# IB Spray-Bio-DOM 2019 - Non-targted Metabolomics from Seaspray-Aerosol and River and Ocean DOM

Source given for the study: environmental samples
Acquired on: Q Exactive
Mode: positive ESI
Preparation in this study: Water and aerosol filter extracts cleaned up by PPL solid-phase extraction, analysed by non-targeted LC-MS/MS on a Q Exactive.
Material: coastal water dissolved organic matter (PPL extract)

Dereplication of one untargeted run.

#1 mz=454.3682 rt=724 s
81.0702 = 0.79 C6H9+; 93.0701 = 0.74 C7H9+; 95.0857 = 0.83 C7H11+; 105.0700 = 0.66 C8H9+; 107.0857 = 1.00 C8H11+; 109.1014 = 0.82 C8H13+; 119.0858 = 0.84 C9H11+; 145.1014 = 0.76 C11H13+; 147.1171 = 0.76 C11H15+; 159.1172 = 0.62 C12H15+
Identity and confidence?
Composition C30H48NO2+; not identified further.

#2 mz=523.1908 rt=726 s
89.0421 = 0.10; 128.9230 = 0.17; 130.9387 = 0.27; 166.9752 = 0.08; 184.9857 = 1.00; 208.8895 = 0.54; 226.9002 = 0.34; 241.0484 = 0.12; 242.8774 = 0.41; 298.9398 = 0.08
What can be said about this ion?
No annotation.

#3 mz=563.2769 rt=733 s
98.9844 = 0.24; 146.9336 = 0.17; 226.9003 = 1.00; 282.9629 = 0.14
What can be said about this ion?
No confident match or formula.

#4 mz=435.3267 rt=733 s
81.0702 = 0.85 C6H9+; 93.0701 = 0.62 C7H9+; 95.0857 = 0.69 C7H11+; 107.0857 = 1.00 C8H11+; 109.1014 = 0.74 C8H13+; 119.0857 = 0.68 C9H11+; 121.1014 = 0.61 C9H13+; 145.1015 = 0.60 C11H13+; 147.1172 = 0.66 C11H15+; 435.3245 = 0.83 C30H43O2+ (precursor)
What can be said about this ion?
Composition C30H43O2+; not identified further. Likely class: Prenol lipids.

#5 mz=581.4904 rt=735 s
84.0810 = 0.52 C5H10N+; 130.0866 = 0.14 C6H12NO2+; 306.3163 = 0.85 C21H40N+; 324.3269 = 0.11 C21H42NO+; 366.3370 = 0.52 C23H44NO2+; 369.3483 = 0.42 C22H45N2O2+; 411.3591 = 0.20 C24H47N2O3+; 501.3762 = 0.22; 521.4675 = 0.45 C32H61N2O3+ (C2H4O2 lost); 539.4789 = 1.00 C32H63N2O4+ (C2H2O lost)
What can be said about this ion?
Tentative composition C34H65N2O5+.

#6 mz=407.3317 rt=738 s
81.0702 = 0.08 C6H9+; 83.0858 = 0.30 C6H11+; 95.0855 = 0.07 C7H11+; 97.1015 = 0.07 C7H13+; 109.1014 = 0.11 C8H13+; 173.0964 = 0.06 C12H13O+; 267.1746 = 0.06 C19H23O+; 268.1826 = 0.08 C19H24O+•; 269.1905 = 0.08 C19H25O+; 407.3316 = 1.00 C29H43O+ (precursor)
Best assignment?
Composition C29H43O+; not identified further.

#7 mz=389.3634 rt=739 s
81.0703 = 0.09 C6H9+; 83.0858 = 0.09 C6H11+; 85.1014 = 1.00 C6H13+; 89.0599 = 0.18; 95.0859 = 0.10 C7H11+; 99.1169 = 0.09 C7H15+; 117.0913 = 0.13 C6H13O2+; 121.1013 = 0.09 C9H13+; 132.1025 = 0.08; 133.0861 = 0.08
Identity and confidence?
C23H49O4+; most likely C23H48O4 as [M+H]+. No structure assigned.
Chance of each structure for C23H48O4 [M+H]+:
- 0.26 2-[2-(2-heptadecoxyethoxy)ethoxy]ethanol, CCCCCCCCCCCCCCCCCOCCOCCOCCO
- 0.74 something else

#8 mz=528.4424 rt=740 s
81.0702 = 0.21 C6H9+; 83.0494 = 0.18 C5H7O+; 93.0701 = 0.27 C7H9+; 95.0857 = 0.20 C7H11+; 99.0807 = 1.00 C6H11O+; 107.0858 = 0.30 C8H11+; 109.1014 = 0.24 C8H13+; 119.0858 = 0.15 C9H11+; 121.1014 = 0.16 C9H13+; 135.1170 = 0.19 C10H15+
Identity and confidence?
The ion is best explained as C34H58NO3+.

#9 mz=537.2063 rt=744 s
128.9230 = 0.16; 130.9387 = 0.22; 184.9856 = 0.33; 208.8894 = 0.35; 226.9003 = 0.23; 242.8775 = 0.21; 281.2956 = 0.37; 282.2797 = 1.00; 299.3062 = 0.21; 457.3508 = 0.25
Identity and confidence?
Unknown.

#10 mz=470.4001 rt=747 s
81.0702 = 0.60 C6H9+; 83.0494 = 1.00 C5H7O+; 93.0700 = 0.81 C7H9+; 95.0857 = 0.61 C7H11+; 99.0807 = 0.53 C6H11O+; 105.0700 = 0.48 C8H9+; 107.0857 = 0.88 C8H11+; 109.1014 = 0.79 C8H13+; 119.0857 = 0.55 C9H11+; 135.1170 = 0.50 C10H15+
Best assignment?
Tentative composition C31H52NO2+.

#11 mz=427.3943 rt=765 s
81.0702 = 0.21 C6H9+; 83.0858 = 0.22 C6H11+; 95.0857 = 0.31 C7H11+; 109.1014 = 0.28 C8H13+; 123.1170 = 0.30 C9H15+; 191.1797 = 0.90 C14H23+; 217.1956 = 0.24 C16H25+; 231.2111 = 0.26 C17H27+; 409.3840 = 1.00 C30H49+ (H2O lost); 427.3982 = 0.38 C30H51O+ (precursor)
Annotation?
C30H51O+; most likely C30H50O as [M+H]+. No structure assigned.
